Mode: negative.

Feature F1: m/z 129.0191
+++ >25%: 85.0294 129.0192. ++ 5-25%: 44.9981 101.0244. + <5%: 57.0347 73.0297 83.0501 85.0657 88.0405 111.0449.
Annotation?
C5H5O4-; most likely C5H6O4 as [M-H]-. No structure assigned. RT = 3.1 min Energy setting: 30.
Peaks:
44.9981 CHO2- (loss of C4H4O2)
85.0294 C4H5O2- (loss of CO2)
101.0244 C4H5O3- (loss of CO)
129.0192 C5H5O4- (precursor)
Ranked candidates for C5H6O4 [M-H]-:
Citraconic acid, CC(=CC(=O)O)C(=O)O (0.33)
2-methyl-3,4-dioxobutanoic acid, CC(C(=O)O)C(=O)C=O (0.07)
O=C1CCC(C(=O)O)O1 (0.04)
2,5-dioxopentanoic acid, O=CCCC(=O)C(=O)O (0.04)
something else (0.52)

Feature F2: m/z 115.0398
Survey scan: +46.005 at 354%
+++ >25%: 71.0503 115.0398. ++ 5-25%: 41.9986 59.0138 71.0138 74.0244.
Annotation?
C5H7O3-; most likely C5H8O3 as [M-H]-. No structure assigned. RT = 3.0 min Energy setting: 30.
Peaks:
59.0138 C2H3O2- (loss of C3H4O)
71.0138 C3H3O2- (loss of C2H4O)
71.0503 C4H7O- (loss of CO2)
115.0398 C5H7O3- (precursor)
Ranked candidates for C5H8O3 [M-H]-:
5-oxopentanoate, O=CCCCC(=O)O (0.34)
something else (0.66)

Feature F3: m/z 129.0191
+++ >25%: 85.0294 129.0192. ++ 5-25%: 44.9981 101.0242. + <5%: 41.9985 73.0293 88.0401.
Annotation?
C5H5O4-; most likely C5H6O4 as [M-H]-. No structure assigned. RT = 3.0 min Energy setting: 30.
Peaks:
44.9981 CHO2- (loss of C4H4O2)
85.0294 C4H5O2- (loss of CO2)
101.0242 C4H5O3- (loss of CO)
129.0192 C5H5O4- (precursor)
Ranked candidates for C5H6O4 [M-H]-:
Citraconic acid, CC(=CC(=O)O)C(=O)O (0.34)
2-methyl-3,4-dioxobutanoic acid, CC(C(=O)O)C(=O)C=O (0.07)
O=C1CCC(C(=O)O)O1 (0.04)
2,5-dioxopentanoic acid, O=CCCC(=O)C(=O)O (0.04)
something else (0.51)

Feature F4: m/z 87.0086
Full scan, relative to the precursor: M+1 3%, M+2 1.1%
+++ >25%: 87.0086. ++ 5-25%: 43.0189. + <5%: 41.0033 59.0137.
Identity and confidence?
Composition C3H3O3-; not identified further. May be an in-source fragment. RT = 3.0 min Energy setting: 30.
Peaks:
41.0033 C2HO- (loss of CH2O2)
43.0189 C2H3O- (loss of CO2)
59.0137 C2H3O2- (loss of CO)
87.0086 C3H3O3- (precursor)

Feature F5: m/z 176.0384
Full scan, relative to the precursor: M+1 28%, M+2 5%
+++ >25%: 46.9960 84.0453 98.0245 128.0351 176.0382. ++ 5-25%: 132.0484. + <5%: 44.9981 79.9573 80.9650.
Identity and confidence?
N-formyl-l-methionine, C6H11NO3S, [M-H]-, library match (level 2). SMILES CSCCC(NC=O)C(=O)O. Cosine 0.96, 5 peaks. RT = 3.0 min Energy setting: 30.
Peaks:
46.9960 CH3S-
84.0453 C4H6NO- (loss of C2H4O2S)
98.0245 C4H4NO2- (loss of C2H6OS)
128.0351 C5H6NO3- (loss of CH4S)
132.0484 C5H10NOS- (loss of CO2)
176.0382 C6H10NO3S- (precursor)

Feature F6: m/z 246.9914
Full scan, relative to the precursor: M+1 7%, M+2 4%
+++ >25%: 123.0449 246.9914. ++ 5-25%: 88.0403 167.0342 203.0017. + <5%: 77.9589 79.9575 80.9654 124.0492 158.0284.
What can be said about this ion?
C8H7O7S-; most likely C8H8O7S as [M-H]-. No structure assigned. RT = 3.0 min Energy setting: 30.
Peaks:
80.9654 HO3S-
123.0449 C7H7O2-
167.0342 C8H7O4- (loss of SO3)
203.0017 C7H7O5S- (loss of CO2)
246.9914 C8H7O7S- (precursor)
Ranked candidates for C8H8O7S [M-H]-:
2-[4-hydroxy-3-(sulfooxy)phenyl]acetic acid, O=C(O)Cc1ccc(O)c(OS(=O)(=O)O)c1 (0.12)
Sulfonyloxydihydroxyphenylacetic acid, O=C(O)Cc1ccc(OS(=O)(=O)O)c(O)c1 (0.09)
something else (0.79)

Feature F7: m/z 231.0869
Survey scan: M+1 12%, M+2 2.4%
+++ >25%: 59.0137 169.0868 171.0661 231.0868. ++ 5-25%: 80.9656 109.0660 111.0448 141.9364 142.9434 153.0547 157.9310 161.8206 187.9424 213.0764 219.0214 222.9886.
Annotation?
Composition C10H15O6-; not identified further. RT = 3.0 min Energy setting: 30.
Peaks:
59.0137 C2H3O2-
109.0660 C7H9O-
111.0448 C6H7O2-
153.0547 C8H9O3- (loss of C2H6O3)
169.0868 C9H13O3- (loss of CH2O3)
171.0661 C8H11O4- (loss of C2H4O2)
213.0764 C10H13O5- (loss of H2O)
231.0868 C10H15O6- (precursor)

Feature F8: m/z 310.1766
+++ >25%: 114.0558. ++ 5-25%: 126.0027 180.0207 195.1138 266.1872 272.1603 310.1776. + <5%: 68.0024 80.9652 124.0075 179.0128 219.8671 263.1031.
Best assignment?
C15H24N3O4-; most likely C15H25N3O4 as [M-H]-. No structure assigned. RT = 3.0 min Energy setting: 30.
Peaks:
114.0558 C5H8NO2-
195.1138 C10H15N2O2-
266.1872 C14H24N3O2- (loss of CO2)
272.1603 C12H22N3O4- (loss of C3H2)
310.1776 C15H24N3O4- (precursor)
Ranked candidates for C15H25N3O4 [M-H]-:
Val-pro-pro, CC(C)C(N)C(=O)N1CCCC1C(=O)N1CCCC1C(=O)O (0.19)
CC1NC(=O)NC1CCCCCC(=O)N1CCCC1C(=O)O (in silico) (0.06)
Pro-Val-Pro, CC(C)C(NC(=O)C1CCCN1)C(=O)N1CCCC1C(=O)O (0.05)
something else (0.70)

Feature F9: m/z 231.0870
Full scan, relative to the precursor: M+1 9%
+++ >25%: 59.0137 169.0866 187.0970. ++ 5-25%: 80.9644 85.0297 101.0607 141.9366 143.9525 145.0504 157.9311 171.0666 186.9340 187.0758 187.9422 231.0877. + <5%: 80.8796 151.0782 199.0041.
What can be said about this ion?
C10H15O6-; most likely C10H16O6 as [M-H]-. No structure assigned. RT = 2.9 min Energy setting: 30.
Peaks:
59.0137 C2H3O2-
85.0297 C4H5O2-
101.0607 C5H9O2-
145.0504 C6H9O4- (loss of C4H6O2)
169.0866 C9H13O3- (loss of CH2O3)
171.0666 C8H11O4- (loss of C2H4O2)
187.0970 C9H15O4- (loss of CO2)
231.0877 C10H15O6- (precursor)

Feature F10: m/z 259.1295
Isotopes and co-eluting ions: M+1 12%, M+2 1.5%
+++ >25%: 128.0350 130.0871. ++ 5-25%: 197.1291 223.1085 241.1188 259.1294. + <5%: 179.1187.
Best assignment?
Composition C11H19N2O5-; not identified further. Class: Carboxylic acids and derivatives. RT = 3.1 min Energy setting: 30.
Peaks:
128.0350 C5H6NO3-
130.0871 C6H12NO2-
197.1291 C10H17N2O2- (loss of CH2O3)
223.1085 C11H15N2O3- (loss of 2 H2O)
241.1188 C11H17N2O4- (loss of H2O)
259.1294 C11H19N2O5- (precursor)

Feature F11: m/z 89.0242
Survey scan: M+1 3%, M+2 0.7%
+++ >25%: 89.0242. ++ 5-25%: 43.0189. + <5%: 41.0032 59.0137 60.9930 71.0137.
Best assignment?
Composition C3H5O3-; not identified further. RT = 3.0 min Energy setting: 30.
Peaks:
41.0032 C2HO- (loss of CH4O2)
43.0189 C2H3O- (loss of CH2O2)
59.0137 C2H3O2- (loss of CH2O)
60.9930 CHO3- (loss of C2H4)
71.0137 C3H3O2- (loss of H2O)
89.0242 C3H5O3- (precursor)

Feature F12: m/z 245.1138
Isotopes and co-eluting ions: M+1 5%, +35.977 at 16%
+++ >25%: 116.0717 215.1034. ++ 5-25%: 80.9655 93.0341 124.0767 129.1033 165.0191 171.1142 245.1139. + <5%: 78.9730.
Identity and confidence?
C10H17N2O5-; most likely C10H18N2O5 as [M-H]-. No structure assigned. Class: Carboxylic acids and derivatives. RT = 3.0 min Energy setting: 30.
Peaks:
93.0341 C6H5O-
116.0717 C5H10NO2-
124.0767 C7H10NO-
129.1033 C6H13N2O-
171.1142 C8H15N2O2- (loss of C2H2O3)
215.1034 C9H15N2O4- (loss of CH2O)
245.1139 C10H17N2O5- (precursor)
Ranked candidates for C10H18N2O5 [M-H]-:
CC(=O)NC(CO)C(=O)NC(C(=O)O)C(C)C (in silico) (0.19)
something else (0.81)

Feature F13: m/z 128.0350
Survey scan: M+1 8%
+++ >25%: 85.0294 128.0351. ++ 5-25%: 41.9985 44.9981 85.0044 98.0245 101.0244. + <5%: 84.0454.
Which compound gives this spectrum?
Composition C5H6NO3-; not identified further. May be an in-source fragment. RT = 3.0 min Energy setting: 30.
Peaks:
41.9985 CNO- (loss of C4H6O2)
44.9981 CHO2- (loss of C4H5NO)
84.0454 C4H6NO- (loss of CO2)
85.0294 C4H5O2- (loss of HNCO)
98.0245 C4H4NO2- (loss of CH2O)
101.0244 C4H5O3- (loss of HCN)
128.0351 C5H6NO3- (precursor)

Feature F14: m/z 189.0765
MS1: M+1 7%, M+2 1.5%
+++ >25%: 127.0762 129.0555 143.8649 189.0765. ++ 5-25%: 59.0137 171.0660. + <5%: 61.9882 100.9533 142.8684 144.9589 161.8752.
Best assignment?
Composition C8H13O5-; not identified further. RT = 3.1 min Energy setting: 30.
Peaks:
59.0137 C2H3O2-
127.0762 C7H11O2- (loss of CH2O3)
129.0555 C6H9O3- (loss of C2H4O2)
171.0660 C8H11O4- (loss of H2O)
189.0765 C8H13O5- (precursor)

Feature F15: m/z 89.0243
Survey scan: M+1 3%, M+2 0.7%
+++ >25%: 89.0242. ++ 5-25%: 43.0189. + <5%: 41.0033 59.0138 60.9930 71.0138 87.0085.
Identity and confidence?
Composition C3H5O3-; not identified further. RT = 2.9 min Energy setting: 30.
Peaks:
41.0033 C2HO- (loss of CH4O2)
43.0189 C2H3O- (loss of CH2O2)
59.0138 C2H3O2- (loss of CH2O)
60.9930 CHO3- (loss of C2H4)
71.0138 C3H3O2- (loss of H2O)
89.0242 C3H5O3- (precursor)

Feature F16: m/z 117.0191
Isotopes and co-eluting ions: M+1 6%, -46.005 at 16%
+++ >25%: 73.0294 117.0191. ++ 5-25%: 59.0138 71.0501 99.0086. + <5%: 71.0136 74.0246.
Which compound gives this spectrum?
Composition C4H5O4-; not identified further. RT = 3.0 min Energy setting: 30.
Peaks:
59.0138 C2H3O2- (loss of C2H2O2)
73.0294 C3H5O2- (loss of CO2)
99.0086 C4H3O3- (loss of H2O)
117.0191 C4H5O4- (precursor)

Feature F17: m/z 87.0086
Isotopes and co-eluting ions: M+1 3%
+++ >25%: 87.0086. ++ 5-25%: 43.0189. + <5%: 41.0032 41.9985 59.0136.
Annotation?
Composition C3H3O3-; not identified further. RT = 3.0 min Energy setting: 30.
Peaks:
41.0032 C2HO- (loss of CH2O2)
43.0189 C2H3O- (loss of CO2)
59.0136 C2H3O2- (loss of CO)
87.0086 C3H3O3- (precursor)

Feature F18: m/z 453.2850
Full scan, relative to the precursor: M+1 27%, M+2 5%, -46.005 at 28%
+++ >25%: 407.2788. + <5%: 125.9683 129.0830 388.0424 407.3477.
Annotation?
Composition C25H41O7-; not identified further. RT = 3.0 min Energy setting: 30.
Peaks:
407.2788 C24H39O5- (loss of CH2O2)

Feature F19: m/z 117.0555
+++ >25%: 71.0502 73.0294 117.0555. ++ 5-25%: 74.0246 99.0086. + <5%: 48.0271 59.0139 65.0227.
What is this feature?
Composition C5H9O3-; not identified further. RT = 3.0 min Energy setting: 30.
Peaks:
59.0139 C2H3O2- (loss of C3H6O)
71.0502 C4H7O- (loss of CH2O2)
73.0294 C3H5O2- (loss of C2H4O)
117.0555 C5H9O3- (precursor)

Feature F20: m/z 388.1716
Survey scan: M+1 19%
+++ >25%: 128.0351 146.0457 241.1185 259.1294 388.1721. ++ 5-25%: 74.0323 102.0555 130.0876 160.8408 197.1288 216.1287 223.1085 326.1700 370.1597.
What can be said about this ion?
Composition C16H26N3O8-; not identified further. RT = 3.0 min Energy setting: 30.
Peaks:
102.0555 C4H8NO2-
128.0351 C5H6NO3-
130.0876 C6H12NO2-
146.0457 C5H8NO4-
197.1288 C10H17N2O2-
223.1085 C11H15N2O3-
241.1185 C11H17N2O4-
259.1294 C11H19N2O5-
388.1721 C16H26N3O8- (precursor)

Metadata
Organism: Mus musculus
Acquired on: Thermo Orbitrap Exploris 120
Preparation in this study: Ileal contents extracted with 80% methanol-water by vortex and ultrasonication at low temperature; ACQUITY UPLC HSS T3 column; Thermo Orbitrap Exploris 120, DDA, positive and negative HESI modes; QC injected periodically.
Study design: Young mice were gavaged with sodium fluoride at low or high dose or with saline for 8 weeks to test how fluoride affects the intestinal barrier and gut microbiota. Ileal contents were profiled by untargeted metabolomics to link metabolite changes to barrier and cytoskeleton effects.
This injection: strain: C57BL/6J; treatment: saline control (gavage); material: ileal contents; time: 8 weeks; extract: 80% methanol-water; dose: 0 mg/kg
Project: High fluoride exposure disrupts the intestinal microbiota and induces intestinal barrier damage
